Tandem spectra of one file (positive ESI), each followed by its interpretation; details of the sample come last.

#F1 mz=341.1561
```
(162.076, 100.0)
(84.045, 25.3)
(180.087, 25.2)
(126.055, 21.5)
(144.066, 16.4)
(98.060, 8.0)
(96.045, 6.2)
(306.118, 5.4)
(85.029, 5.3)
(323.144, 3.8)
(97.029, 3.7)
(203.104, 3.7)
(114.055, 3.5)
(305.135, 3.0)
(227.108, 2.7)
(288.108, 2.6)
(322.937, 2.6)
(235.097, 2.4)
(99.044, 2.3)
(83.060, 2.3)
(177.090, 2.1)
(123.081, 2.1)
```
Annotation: Ion C12H25N2O9+, likely [M+H]+ of C12H24N2O9; structure open. RT = 34 s.
Peak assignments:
84.045: C4H6NO+
85.029: C4H5O2+
96.045: C5H6NO+
98.060: C5H8NO+
126.055: C6H8NO2+
144.066: C6H10NO3+
162.076: C6H12NO4+
180.087: C6H14NO5+
306.118: C12H20NO8+ (loss of H2O + NH3)

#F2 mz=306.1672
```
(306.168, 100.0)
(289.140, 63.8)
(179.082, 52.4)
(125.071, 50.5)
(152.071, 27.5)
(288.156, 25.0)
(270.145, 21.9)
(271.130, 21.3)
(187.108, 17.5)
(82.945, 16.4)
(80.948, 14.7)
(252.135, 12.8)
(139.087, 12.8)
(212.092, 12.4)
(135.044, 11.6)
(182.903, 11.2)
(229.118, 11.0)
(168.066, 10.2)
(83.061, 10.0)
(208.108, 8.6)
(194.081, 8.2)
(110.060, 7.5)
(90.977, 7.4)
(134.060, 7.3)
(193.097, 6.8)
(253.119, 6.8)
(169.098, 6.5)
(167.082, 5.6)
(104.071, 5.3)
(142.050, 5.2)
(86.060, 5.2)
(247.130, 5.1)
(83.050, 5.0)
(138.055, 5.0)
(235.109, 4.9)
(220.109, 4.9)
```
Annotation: Ion C12H24N3O6+, likely [M+H]+ of C12H23N3O6; structure open. RT = 36 s.
Peak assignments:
83.050: C5H7O+
83.061: C4H7N2+
86.060: C4H8NO+
104.071: C4H10NO2+
110.060: C6H8NO+
125.071: C6H9N2O+
134.060: C8H8NO+
135.044: C8H7O2+
138.055: C7H8NO2+
139.087: C7H11N2O+
142.050: C6H8NO3+
152.071: C8H10NO2+
167.082: C8H11N2O2+
168.066: C8H10NO3+
169.098: C8H13N2O2+
179.082: C9H11N2O2+
187.108: C8H15N2O3+
193.097: C10H13N2O2+
194.081: C10H12NO3+
208.108: C10H14N3O2+ (loss of C2H10O4)
212.092: C10H14NO4+ (loss of C2H10N2O2)
220.109: C11H14N3O2+ (loss of CH10O4)
229.118: C10H17N2O4+ (loss of C2H7NO2)
235.109: C12H15N2O3+ (loss of H9NO3)
247.130: C10H19N2O5+ (loss of C2H5NO)
252.135: C12H18N3O3+ (loss of 3 H2O)
253.119: C12H17N2O4+ (loss of 2 H2O + NH3)
270.145: C12H20N3O4+ (loss of 2 H2O)
271.130: C12H19N2O5+ (loss of H2O + NH3)
288.156: C12H22N3O5+ (loss of H2O)
289.140: C12H21N2O6+ (loss of NH3)
306.168: precursor

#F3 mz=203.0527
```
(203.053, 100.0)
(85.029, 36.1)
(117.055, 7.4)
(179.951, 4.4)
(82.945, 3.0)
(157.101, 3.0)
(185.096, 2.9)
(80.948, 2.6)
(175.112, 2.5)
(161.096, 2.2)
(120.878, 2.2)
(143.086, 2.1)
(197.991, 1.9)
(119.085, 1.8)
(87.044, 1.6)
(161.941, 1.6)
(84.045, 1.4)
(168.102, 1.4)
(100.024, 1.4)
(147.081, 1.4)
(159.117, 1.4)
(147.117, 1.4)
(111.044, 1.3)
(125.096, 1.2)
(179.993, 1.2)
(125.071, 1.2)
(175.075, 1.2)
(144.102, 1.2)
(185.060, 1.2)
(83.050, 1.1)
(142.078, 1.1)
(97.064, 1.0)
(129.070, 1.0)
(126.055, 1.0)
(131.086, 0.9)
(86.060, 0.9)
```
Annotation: Ion C6H12NaO6+, likely [M+Na]+ of C6H12O6; structure open. RT = 38 s.
Peak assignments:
85.029: C4H5O2+
87.044: C4H7O2+
117.055: C5H9O3+ (loss of CH3NaO3)
203.053: precursor

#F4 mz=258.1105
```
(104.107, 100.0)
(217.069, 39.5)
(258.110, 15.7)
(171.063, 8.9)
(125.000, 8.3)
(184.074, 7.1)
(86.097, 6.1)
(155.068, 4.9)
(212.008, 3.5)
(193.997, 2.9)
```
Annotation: Composition C8H21NO6P+; not identified further. RT = 39 s.
Peak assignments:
86.097: C5H12N+
104.107: C5H14NO+
125.000: C2H6O4P+
184.074: C5H15NO4P+ (loss of C3H6O2)
258.110: precursor

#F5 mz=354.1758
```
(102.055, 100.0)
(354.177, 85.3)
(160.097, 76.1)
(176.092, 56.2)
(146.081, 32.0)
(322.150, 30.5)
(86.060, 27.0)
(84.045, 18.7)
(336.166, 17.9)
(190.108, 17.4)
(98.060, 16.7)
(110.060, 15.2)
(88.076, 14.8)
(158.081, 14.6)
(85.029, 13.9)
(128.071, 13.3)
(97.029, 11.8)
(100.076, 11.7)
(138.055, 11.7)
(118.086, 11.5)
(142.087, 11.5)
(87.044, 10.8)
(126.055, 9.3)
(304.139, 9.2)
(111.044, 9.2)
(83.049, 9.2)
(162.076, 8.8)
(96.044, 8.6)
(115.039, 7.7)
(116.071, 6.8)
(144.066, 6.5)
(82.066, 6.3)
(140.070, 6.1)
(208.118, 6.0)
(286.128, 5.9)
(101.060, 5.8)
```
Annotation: Composition C14H28NO9+; not identified further. RT = 41 s.
Peak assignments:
82.066: C5H8N+
83.049: C5H7O+
84.045: C4H6NO+
85.029: C4H5O2+
86.060: C4H8NO+
87.044: C4H7O2+
88.076: C4H10NO+
96.044: C5H6NO+
97.029: C5H5O2+
98.060: C5H8NO+
100.076: C5H10NO+
101.060: C5H9O2+
102.055: C4H8NO2+
110.060: C6H8NO+
111.044: C6H7O2+
115.039: C5H7O3+
116.071: C5H10NO2+
118.086: C5H12NO2+
126.055: C6H8NO2+
128.071: C6H10NO2+
138.055: C7H8NO2+
140.070: C7H10NO2+
142.087: C7H12NO2+
144.066: C6H10NO3+
146.081: C6H12NO3+
158.081: C7H12NO3+
160.097: C7H14NO3+
162.076: C6H12NO4+
176.092: C7H14NO4+
190.108: C8H16NO4+
208.118: C8H18NO5+
286.128: C13H20NO6+ (loss of CH8O3)
304.139: C13H22NO7+ (loss of CH6O2)
322.150: C13H24NO8+ (loss of CH4O)
336.166: C14H26NO8+ (loss of H2O)
354.177: precursor

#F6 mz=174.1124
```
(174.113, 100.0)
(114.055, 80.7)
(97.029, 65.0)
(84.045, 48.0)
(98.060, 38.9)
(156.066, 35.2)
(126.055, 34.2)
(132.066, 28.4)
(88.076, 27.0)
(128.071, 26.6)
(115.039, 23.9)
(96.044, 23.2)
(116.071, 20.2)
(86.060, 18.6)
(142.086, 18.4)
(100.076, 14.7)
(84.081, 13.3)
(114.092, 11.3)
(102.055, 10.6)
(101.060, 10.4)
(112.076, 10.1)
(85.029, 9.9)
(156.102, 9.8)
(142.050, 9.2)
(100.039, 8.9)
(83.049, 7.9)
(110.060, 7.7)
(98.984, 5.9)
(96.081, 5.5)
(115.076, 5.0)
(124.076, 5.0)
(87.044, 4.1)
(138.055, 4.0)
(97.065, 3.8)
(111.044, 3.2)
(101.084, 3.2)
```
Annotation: Composition C8H16NO3+; not identified further. RT = 43 s.
Peak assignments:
83.049: C5H7O+ (loss of C3H9NO2)
84.045: C4H6NO+ (loss of C4H10O2)
84.081: C5H10N+ (loss of C3H6O3)
85.029: C4H5O2+ (loss of C4H11NO)
86.060: C4H8NO+ (loss of C4H8O2)
87.044: C4H7O2+ (loss of C4H9NO)
88.076: C4H10NO+ (loss of C4H6O2)
96.044: C5H6NO+ (loss of C3H10O2)
96.081: C6H10N+ (loss of C2H6O3)
97.029: C5H5O2+ (loss of C3H11NO)
97.065: C6H9O+ (loss of C2H7NO2)
98.060: C5H8NO+ (loss of C3H8O2)
100.039: C4H6NO2+ (loss of C4H10O)
100.076: C5H10NO+ (loss of C3H6O2)
101.060: C5H9O2+ (loss of C3H7NO)
102.055: C4H8NO2+ (loss of C4H8O)
110.060: C6H8NO+ (loss of C2H8O2)
112.076: C6H10NO+ (loss of C2H6O2)
114.055: C5H8NO2+ (loss of C3H8O)
114.092: C6H12NO+ (loss of C2H4O2)
115.039: C5H7O3+ (loss of C3H9N)
115.076: C6H11O2+ (loss of C2H5NO)
116.071: C5H10NO2+ (loss of C3H6O)
124.076: C7H10NO+ (loss of CH6O2)
126.055: C6H8NO2+ (loss of C2H8O)
128.071: C6H10NO2+ (loss of C2H6O)
132.066: C5H10NO3+ (loss of C3H6)
142.086: C7H12NO2+ (loss of CH4O)
156.102: C8H14NO2+ (loss of H2O)
174.113: precursor

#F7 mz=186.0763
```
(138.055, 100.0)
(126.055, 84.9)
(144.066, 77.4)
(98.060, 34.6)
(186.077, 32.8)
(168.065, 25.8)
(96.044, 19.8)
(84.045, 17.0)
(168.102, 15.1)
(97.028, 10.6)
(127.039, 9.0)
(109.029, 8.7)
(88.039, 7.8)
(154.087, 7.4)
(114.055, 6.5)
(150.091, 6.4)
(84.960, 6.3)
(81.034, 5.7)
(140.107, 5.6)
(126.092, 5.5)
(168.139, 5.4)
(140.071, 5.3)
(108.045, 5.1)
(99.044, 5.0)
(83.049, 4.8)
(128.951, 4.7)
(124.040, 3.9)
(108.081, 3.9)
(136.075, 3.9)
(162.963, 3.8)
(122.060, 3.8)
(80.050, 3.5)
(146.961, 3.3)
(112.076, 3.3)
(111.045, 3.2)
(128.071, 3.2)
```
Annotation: Composition C8H12NO4+; not identified further. RT = 44 s.
Peak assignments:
81.034: C5H5O+
83.049: C5H7O+
84.045: C4H6NO+
88.039: C3H6NO2+ (loss of C5H6O2)
96.044: C5H6NO+ (loss of C3H6O3)
97.028: C5H5O2+ (loss of C3H7NO2)
98.060: C5H8NO+ (loss of C3H4O3)
99.044: C5H7O2+ (loss of C3H5NO2)
108.045: C6H6NO+ (loss of C2H6O3)
109.029: C6H5O2+ (loss of C2H7NO2)
114.055: C5H8NO2+ (loss of C3H4O2)
126.055: C6H8NO2+ (loss of C2H4O2)
127.039: C6H7O3+ (loss of C2H5NO)
138.055: C7H8NO2+ (loss of CH4O2)
140.071: C7H10NO2+ (loss of CH2O2)
144.066: C6H10NO3+ (loss of C2H2O)
168.065: C8H10NO3+ (loss of H2O)
186.077: precursor

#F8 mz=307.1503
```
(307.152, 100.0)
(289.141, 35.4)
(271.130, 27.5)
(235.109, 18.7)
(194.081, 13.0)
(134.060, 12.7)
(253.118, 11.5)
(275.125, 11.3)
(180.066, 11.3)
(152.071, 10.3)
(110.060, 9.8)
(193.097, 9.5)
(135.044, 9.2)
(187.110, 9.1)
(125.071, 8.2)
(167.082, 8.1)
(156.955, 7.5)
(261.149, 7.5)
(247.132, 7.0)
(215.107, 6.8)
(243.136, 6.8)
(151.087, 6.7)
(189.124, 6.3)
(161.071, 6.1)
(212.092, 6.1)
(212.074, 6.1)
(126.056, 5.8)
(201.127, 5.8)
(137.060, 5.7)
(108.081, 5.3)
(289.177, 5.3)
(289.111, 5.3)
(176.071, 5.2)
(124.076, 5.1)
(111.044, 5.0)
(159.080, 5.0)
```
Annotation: Ion C12H23N2O7+, likely [M+H]+ of C12H22N2O7; structure open. RT = 48 s.
Peak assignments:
108.081: C7H10N+
110.060: C6H8NO+
111.044: C6H7O2+
124.076: C7H10NO+
125.071: C6H9N2O+
126.056: C6H8NO2+
134.060: C8H8NO+
135.044: C8H7O2+
137.060: C8H9O2+
151.087: C8H11N2O+
152.071: C8H10NO2+
159.080: C11H11O+
161.071: C9H9N2O+
167.082: C8H11N2O2+
176.071: C10H10NO2+
180.066: C9H10NO3+
189.124: C8H17N2O3+
193.097: C10H13N2O2+
194.081: C10H12NO3+
212.092: C10H14NO4+ (loss of C2H9NO3)
235.109: C12H15N2O3+ (loss of H8O4)
253.118: C12H17N2O4+ (loss of 3 H2O)
271.130: C12H19N2O5+ (loss of 2 H2O)
275.125: C11H19N2O6+ (loss of CH4O)
289.141: C12H21N2O6+ (loss of H2O)
307.152: precursor

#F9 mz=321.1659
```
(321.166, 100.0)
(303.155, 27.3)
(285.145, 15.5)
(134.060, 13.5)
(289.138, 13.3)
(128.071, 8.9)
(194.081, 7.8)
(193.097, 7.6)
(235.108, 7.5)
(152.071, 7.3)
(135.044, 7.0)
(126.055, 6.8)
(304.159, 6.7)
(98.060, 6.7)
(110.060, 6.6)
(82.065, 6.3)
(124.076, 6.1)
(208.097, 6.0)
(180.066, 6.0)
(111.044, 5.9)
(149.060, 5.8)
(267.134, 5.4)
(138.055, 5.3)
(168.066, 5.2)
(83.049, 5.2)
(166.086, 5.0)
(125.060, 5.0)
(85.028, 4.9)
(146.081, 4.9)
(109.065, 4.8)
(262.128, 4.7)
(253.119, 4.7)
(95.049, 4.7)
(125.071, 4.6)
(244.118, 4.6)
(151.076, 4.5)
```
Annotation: Ion formula probably C13H25N2O7+. RT = 52 s.
Peak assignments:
82.065: C5H8N+
83.049: C5H7O+
85.028: C4H5O2+
95.049: C6H7O+
98.060: C5H8NO+
109.065: C7H9O+
110.060: C6H8NO+
111.044: C6H7O2+
124.076: C7H10NO+
125.060: C7H9O2+
125.071: C6H9N2O+
126.055: C6H8NO2+
128.071: C6H10NO2+
134.060: C8H8NO+
135.044: C8H7O2+
138.055: C7H8NO2+
146.081: C6H12NO3+
149.060: C9H9O2+
151.076: C9H11O2+
152.071: C8H10NO2+
166.086: C9H12NO2+
168.066: C8H10NO3+
193.097: C10H13N2O2+
194.081: C10H12NO3+
208.097: C11H14NO3+
235.108: C12H15N2O3+ (loss of CH10O4)
244.118: C11H18NO5+ (loss of C2H7NO2)
253.119: C12H17N2O4+ (loss of CH8O3)
262.128: C11H20NO6+ (loss of C2H5NO)
267.134: C13H19N2O4+ (loss of 3 H2O)
285.145: C13H21N2O5+ (loss of 2 H2O)
289.138: C12H21N2O6+ (loss of CH4O)
303.155: C13H23N2O6+ (loss of H2O)
321.166: precursor

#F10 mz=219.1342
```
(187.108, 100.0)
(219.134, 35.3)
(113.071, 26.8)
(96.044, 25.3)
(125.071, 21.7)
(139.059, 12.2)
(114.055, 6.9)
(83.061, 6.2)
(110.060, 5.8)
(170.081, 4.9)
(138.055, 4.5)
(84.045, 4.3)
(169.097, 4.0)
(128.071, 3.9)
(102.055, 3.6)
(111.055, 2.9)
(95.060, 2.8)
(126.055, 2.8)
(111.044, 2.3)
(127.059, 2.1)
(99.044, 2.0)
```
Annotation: Composition C9H19N2O4+; not identified further. RT = 55 s.
Peak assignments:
83.061: C4H7N2+
84.045: C4H6NO+
96.044: C5H6NO+
110.060: C6H8NO+
113.071: C5H9N2O+
114.055: C5H8NO2+
125.071: C6H9N2O+ (loss of C3H10O3)
138.055: C7H8NO2+ (loss of C2H11NO2)
169.097: C8H13N2O2+ (loss of CH6O2)
170.081: C8H12NO3+ (loss of CH7NO)
187.108: C8H15N2O3+ (loss of CH4O)
219.134: precursor

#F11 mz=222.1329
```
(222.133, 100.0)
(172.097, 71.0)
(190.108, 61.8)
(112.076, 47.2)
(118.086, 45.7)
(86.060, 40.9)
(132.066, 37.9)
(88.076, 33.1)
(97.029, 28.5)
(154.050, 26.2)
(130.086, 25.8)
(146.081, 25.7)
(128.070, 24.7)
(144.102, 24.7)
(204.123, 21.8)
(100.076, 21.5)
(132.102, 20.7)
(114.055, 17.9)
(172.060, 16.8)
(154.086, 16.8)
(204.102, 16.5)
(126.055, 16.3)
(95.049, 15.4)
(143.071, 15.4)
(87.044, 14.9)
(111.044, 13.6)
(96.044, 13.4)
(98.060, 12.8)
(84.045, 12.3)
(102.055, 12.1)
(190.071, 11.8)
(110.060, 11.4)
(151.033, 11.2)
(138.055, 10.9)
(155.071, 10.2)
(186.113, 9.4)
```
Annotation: Composition C9H20NO5+; not identified further. RT = 57 s.
Peak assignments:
84.045: C4H6NO+
86.060: C4H8NO+
87.044: C4H7O2+
88.076: C4H10NO+
95.049: C6H7O+
96.044: C5H6NO+
97.029: C5H5O2+
98.060: C5H8NO+
100.076: C5H10NO+
102.055: C4H8NO2+
110.060: C6H8NO+
111.044: C6H7O2+
112.076: C6H10NO+
114.055: C5H8NO2+
118.086: C5H12NO2+
126.055: C6H8NO2+ (loss of C3H12O3)
128.070: C6H10NO2+ (loss of C3H10O3)
130.086: C6H12NO2+ (loss of C3H8O3)
132.066: C5H10NO3+ (loss of C4H10O2)
132.102: C6H14NO2+ (loss of C3H6O3)
138.055: C7H8NO2+ (loss of C2H12O3)
143.071: C7H11O3+ (loss of C2H9NO2)
144.102: C7H14NO2+ (loss of C2H6O3)
146.081: C6H12NO3+ (loss of C3H8O2)
154.086: C8H12NO2+ (loss of CH8O3)
155.071: C8H11O3+ (loss of CH9NO2)
172.097: C8H14NO3+ (loss of CH6O2)
186.113: C9H16NO3+ (loss of 2 H2O)
190.108: C8H16NO4+ (loss of CH4O)
204.123: C9H18NO4+ (loss of H2O)
222.133: precursor

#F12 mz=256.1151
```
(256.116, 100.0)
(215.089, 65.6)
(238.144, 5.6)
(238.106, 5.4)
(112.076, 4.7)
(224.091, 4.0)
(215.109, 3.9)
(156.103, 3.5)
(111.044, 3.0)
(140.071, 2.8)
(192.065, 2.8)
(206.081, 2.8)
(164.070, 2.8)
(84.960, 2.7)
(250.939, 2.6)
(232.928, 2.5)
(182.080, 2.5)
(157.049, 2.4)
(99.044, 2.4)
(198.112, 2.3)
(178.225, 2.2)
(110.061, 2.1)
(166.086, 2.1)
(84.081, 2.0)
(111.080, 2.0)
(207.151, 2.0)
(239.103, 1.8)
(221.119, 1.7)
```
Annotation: Ion C10H19NNaO5+, likely [M+Na]+ of C10H19NO5; structure open. Another ion of the same compound would help confirm this. RT = 76 s.
Peak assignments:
111.044: C6H7O2+
112.076: C6H10NO+
140.071: C7H10NO2+
164.070: C9H10NO2+ (loss of CH9NaO3)
215.089: C8H16NaO5+ (loss of C2H3N)
256.116: precursor

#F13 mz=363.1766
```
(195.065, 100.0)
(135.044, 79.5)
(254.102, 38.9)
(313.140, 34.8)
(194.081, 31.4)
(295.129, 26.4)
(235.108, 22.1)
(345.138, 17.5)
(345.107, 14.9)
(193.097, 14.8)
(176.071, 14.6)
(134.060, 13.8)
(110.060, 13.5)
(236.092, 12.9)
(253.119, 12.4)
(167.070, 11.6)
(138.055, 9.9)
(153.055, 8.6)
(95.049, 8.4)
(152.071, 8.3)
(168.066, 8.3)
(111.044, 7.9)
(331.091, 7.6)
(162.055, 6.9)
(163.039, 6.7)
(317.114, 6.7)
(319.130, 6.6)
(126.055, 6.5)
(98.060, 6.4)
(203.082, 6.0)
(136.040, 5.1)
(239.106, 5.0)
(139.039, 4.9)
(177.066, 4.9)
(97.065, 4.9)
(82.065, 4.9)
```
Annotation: Ion C15H27N2O8+, likely [M+H]+ of C15H26N2O8; structure open. RT = 127 s.
Structure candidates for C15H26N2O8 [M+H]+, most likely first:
COC(=O)C1(OC)CC(O)C(NC(C)=O)C(C(NC(C)=O)C(C)O)O1 (in silico) 14%
none of these 86%
Peak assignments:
82.065: C5H8N+
95.049: C6H7O+
97.065: C6H9O+
98.060: C5H8NO+
110.060: C6H8NO+
111.044: C6H7O2+
126.055: C6H8NO2+
134.060: C8H8NO+
135.044: C8H7O2+
136.040: C7H6NO2+
138.055: C7H8NO2+
139.039: C7H7O3+
152.071: C8H10NO2+
153.055: C8H9O3+
162.055: C9H8NO2+
163.039: C9H7O3+
167.070: C9H11O3+
168.066: C8H10NO3+
176.071: C10H10NO2+
177.066: C9H9N2O2+
193.097: C10H13N2O2+
194.081: C10H12NO3+
195.065: C10H11O4+
235.108: C12H15N2O3+
236.092: C12H14NO4+
253.119: C12H17N2O4+
254.102: C12H16NO5+
295.129: C14H19N2O5+ (loss of CH8O3)
313.140: C14H21N2O6+ (loss of CH6O2)

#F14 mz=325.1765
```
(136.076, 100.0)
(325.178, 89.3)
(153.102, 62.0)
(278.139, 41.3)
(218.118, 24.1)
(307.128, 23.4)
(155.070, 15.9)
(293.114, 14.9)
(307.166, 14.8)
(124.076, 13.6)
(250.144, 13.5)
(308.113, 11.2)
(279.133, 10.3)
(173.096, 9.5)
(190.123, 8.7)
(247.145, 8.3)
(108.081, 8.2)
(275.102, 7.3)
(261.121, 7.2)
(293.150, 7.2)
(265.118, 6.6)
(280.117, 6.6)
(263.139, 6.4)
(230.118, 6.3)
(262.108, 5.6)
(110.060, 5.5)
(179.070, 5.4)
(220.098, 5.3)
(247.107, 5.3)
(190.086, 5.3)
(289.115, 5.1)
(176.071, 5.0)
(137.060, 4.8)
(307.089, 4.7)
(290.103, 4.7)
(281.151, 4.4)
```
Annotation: Composition C16H25N2O5+; not identified further. RT = 153 s.
Peak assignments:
108.081: C7H10N+
110.060: C6H8NO+
124.076: C7H10NO+
136.076: C8H10NO+
137.060: C8H9O2+
153.102: C8H13N2O+
155.070: C8H11O3+
173.096: C12H13O+
176.071: C10H10NO2+
179.070: C10H11O3+
190.086: C11H12NO2+
190.123: C12H16NO+
218.118: C13H16NO2+
220.098: C12H14NO3+
230.118: C14H16NO2+ (loss of C2H9NO3)
247.107: C13H15N2O3+ (loss of C3H10O2)
247.145: C14H19N2O2+ (loss of C2H6O3)
250.144: C14H20NO3+ (loss of C2H5NO2)
262.108: C14H16NO4+ (loss of C2H9NO)
263.139: C14H19N2O3+ (loss of C2H6O2)
265.118: C13H17N2O4+ (loss of C3H8O)
278.139: C15H20NO4+ (loss of CH5NO)
279.133: C14H19N2O4+ (loss of C2H6O)
280.117: C14H18NO5+ (loss of C2H7N)
281.151: C14H21N2O4+ (loss of C2H4O)
293.150: C15H21N2O4+ (loss of CH4O)
307.166: C16H23N2O4+ (loss of H2O)
325.178: precursor

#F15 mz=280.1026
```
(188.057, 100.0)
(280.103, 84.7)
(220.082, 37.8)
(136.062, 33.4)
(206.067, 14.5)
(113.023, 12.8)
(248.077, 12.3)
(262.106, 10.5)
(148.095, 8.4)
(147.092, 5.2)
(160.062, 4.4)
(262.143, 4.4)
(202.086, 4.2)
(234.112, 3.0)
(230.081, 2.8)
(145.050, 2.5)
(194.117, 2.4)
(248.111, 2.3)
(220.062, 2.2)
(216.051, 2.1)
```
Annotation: Ion C11H14N5O4+, likely [M+H]+ of C11H13N5O4; structure open. Likely class: Carboxylic acids and derivatives. RT = 161 s.
Structure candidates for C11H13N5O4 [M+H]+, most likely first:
COC(=O)CC(Nc1ncnc2nc[nH]c12)C(=O)OC (in silico) 17%
none of these 83%
Peak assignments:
113.023: C5H5O3+
136.062: C5H6N5+
147.092: C9H11N2+
160.062: C7H6N5+
188.057: C8H6N5O+ (loss of C3H8O3)
206.067: C8H8N5O2+ (loss of C3H6O2)
220.082: C9H10N5O2+ (loss of C2H4O2)
248.077: C10H10N5O3+ (loss of CH4O)
280.103: precursor

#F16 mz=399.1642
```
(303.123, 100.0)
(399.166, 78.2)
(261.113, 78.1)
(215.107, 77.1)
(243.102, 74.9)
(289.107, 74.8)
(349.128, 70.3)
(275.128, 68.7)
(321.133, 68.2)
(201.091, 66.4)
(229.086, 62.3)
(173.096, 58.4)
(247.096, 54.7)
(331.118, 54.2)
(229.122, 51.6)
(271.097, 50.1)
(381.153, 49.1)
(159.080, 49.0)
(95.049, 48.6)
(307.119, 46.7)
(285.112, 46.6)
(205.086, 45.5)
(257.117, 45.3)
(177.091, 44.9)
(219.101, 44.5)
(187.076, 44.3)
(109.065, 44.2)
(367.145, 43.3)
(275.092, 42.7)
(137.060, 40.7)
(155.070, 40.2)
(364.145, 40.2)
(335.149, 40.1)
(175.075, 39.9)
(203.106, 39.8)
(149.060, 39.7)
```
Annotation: Composition C19H27O9+; not identified further. RT = 235 s.
Peak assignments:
95.049: C6H7O+
109.065: C7H9O+
137.060: C8H9O2+
149.060: C9H9O2+
155.070: C8H11O3+
159.080: C11H11O+
173.096: C12H13O+
175.075: C11H11O2+
177.091: C11H13O2+
187.076: C12H11O2+
201.091: C13H13O2+
203.106: C13H15O2+
205.086: C12H13O3+
215.107: C14H15O2+
219.101: C13H15O3+
229.122: C15H17O2+
247.096: C14H15O4+
257.117: C16H17O3+
261.113: C15H17O4+
271.097: C16H15O4+
275.128: C16H19O4+
285.112: C17H17O4+
289.107: C16H17O5+
303.123: C17H19O5+ (loss of C2H8O4)
307.119: C16H19O6+ (loss of C3H8O3)
321.133: C17H21O6+ (loss of C2H6O3)
331.118: C18H19O6+ (loss of CH8O3)
335.149: C18H23O6+ (loss of CH2O2 + H2O)
349.128: C18H21O7+ (loss of CH6O2)
381.153: C19H25O8+ (loss of H2O)
399.166: precursor

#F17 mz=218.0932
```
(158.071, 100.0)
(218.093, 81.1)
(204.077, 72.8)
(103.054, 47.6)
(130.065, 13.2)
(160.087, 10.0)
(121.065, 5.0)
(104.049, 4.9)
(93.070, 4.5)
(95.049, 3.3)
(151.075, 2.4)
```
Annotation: Ion C11H12N3O2+, likely [M+H]+ of C11H11N3O2; structure open. RT = 254 s.
Structure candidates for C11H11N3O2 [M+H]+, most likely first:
COC(=O)c1nnc2cc(C)c(C)cc2n1 (in silico) 14%
none of these 86%
Peak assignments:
93.070: C7H9+
103.054: C8H7+
104.049: C7H6N+
121.065: C8H9O+ (loss of C3H3N3O)
130.065: C9H8N+ (loss of C2H4N2O2)
158.071: C9H8N3+ (loss of C2H4O2)
160.087: C9H10N3+ (loss of C2H2O2)
204.077: C10H10N3O2+ (loss of CH2)
218.093: precursor

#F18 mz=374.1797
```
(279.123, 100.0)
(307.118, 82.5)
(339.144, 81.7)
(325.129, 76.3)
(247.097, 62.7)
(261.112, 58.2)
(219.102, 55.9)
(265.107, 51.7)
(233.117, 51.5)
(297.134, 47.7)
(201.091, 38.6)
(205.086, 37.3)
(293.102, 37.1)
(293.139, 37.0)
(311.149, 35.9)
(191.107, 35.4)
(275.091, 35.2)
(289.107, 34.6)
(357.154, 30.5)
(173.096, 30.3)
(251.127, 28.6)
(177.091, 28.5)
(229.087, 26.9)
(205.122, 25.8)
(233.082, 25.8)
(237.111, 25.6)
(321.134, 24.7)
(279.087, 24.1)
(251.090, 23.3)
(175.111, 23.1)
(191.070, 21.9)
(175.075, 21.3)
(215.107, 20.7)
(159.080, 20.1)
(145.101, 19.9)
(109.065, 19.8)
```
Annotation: Ion C17H28NO8+, likely [M+NH4]+ of C17H24O8; structure open. RT = 262 s.
Peak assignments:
109.065: C7H9O+
145.101: C11H13+
159.080: C11H11O+
173.096: C12H13O+
175.075: C11H11O2+
175.111: C12H15O+
177.091: C11H13O2+
191.070: C11H11O3+
191.107: C12H15O2+
201.091: C13H13O2+
205.086: C12H13O3+
205.122: C13H17O2+
215.107: C14H15O2+
229.087: C14H13O3+
233.117: C14H17O3+
237.111: C13H17O4+
247.097: C14H15O4+
251.127: C14H19O4+
261.112: C15H17O4+
265.107: C14H17O5+
275.091: C15H15O5+ (loss of C2H13NO3)
279.087: C14H15O6+ (loss of C3H13NO2)
279.123: C15H19O5+ (loss of C2H9NO3)
289.107: C16H17O5+ (loss of CH11NO3)
293.102: C15H17O6+ (loss of C2H11NO2)
293.139: C16H21O5+ (loss of CH7NO3)
297.134: C15H21O6+ (loss of C2H7NO2)
307.118: C16H19O6+ (loss of CH9NO2)
311.149: C16H23O6+ (loss of CH5NO2)
321.134: C17H21O6+ (loss of 2 H2O + NH3)
325.129: C16H21O7+ (loss of CH7NO)
339.144: C17H23O7+ (loss of H2O + NH3)
357.154: C17H25O8+ (loss of NH3)

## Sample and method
Source given for the study: environmental samples
Acquired on: Q Exactive
Method: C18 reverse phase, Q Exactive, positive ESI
Extract: solid phase extraction (PPL), methanol
Material: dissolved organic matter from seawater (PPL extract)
Title: Lab ETNP 2017 and 2018
Tags: DOM, marine metabolomes
